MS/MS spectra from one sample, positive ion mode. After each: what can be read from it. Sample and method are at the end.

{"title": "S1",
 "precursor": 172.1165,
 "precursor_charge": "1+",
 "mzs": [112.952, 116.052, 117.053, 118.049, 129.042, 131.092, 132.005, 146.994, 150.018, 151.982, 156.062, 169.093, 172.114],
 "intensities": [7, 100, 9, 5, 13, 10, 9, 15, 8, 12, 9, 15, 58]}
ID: Ion C9H18NS+, likely [M+H]+ of C9H17NS; structure open. RT = 11.4 min.
Ranked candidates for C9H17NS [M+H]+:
  0.38 CC1=NC(CC(C)C)SC1C
  0.04 CCC(C)C1N=C(C)C(C)S1
  0.58 none of these
Peak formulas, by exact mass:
  116.052: C5H10NS+
  172.114: C9H18NS+ (precursor)

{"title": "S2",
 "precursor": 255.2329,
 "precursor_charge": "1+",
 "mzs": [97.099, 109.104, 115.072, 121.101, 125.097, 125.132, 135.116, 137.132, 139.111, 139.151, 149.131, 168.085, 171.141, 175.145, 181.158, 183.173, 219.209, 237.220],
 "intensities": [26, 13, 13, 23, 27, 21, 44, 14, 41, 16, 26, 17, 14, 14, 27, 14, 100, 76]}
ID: Composition C16H31O2+; not identified further. RT = 11.5 min.
Peak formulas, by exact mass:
  97.099: C7H13+
  121.101: C9H13+
  125.097: C8H13O+
  125.132: C9H17+
  135.116: C10H15+
  137.132: C10H17+
  139.111: C9H15O+
  181.158: C12H21O+
  183.173: C12H23O+
  219.209: C16H27+
  237.220: C16H29O+

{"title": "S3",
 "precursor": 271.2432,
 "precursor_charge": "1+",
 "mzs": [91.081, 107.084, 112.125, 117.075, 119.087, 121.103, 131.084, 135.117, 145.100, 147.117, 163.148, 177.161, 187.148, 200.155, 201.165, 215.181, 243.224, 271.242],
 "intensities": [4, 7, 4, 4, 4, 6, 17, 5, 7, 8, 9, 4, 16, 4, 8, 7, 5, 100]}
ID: Composition C20H31+; not identified further. RT = 12.5 min.
Peak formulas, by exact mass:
  107.084: C8H11+
  119.087: C9H11+
  131.084: C10H11+
  135.117: C10H15+
  145.100: C11H13+
  147.117: C11H15+
  163.148: C12H19+
  187.148: C14H19+
  201.165: C15H21+
  215.181: C16H23+
  271.242: C20H31+ (precursor)

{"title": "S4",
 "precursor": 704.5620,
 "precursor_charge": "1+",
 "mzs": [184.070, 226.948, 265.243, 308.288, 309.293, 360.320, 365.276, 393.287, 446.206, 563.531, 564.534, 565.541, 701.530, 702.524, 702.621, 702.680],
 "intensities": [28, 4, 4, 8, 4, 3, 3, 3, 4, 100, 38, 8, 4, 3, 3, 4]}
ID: Ion C39H79NO7P+, likely [M+H]+ of C39H78NO7P; structure open. Likely class: Glycerophospholipids. RT = 13.2 min

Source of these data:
Source given for the study: mixed oral bacterial isolates
Acquired on: maXis
Material: biofilm extract
Study: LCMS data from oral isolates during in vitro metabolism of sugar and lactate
Tags: oral bacteria
